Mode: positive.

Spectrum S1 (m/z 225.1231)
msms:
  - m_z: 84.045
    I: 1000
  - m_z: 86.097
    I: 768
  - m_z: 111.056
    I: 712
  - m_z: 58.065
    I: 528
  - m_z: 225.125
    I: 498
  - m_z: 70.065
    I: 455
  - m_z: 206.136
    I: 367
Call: Composition C11H17N2O3+; not identified further. RT = 1060 s Collision energy 50.
Peak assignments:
58.065 C3H8N+
70.065 C4H8N+
84.045 C4H6NO+
86.097 C5H12N+
111.056 C5H7N2O+
225.125 C11H17N2O3+ (precursor)

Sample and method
Source: Escherichia coli
Acquired on: Thermo Orbitrap Exploris 240
Time: 4 h
Dose: 4x MIC
Material: culture supernatant
Strain: clinical isolate
Dataset: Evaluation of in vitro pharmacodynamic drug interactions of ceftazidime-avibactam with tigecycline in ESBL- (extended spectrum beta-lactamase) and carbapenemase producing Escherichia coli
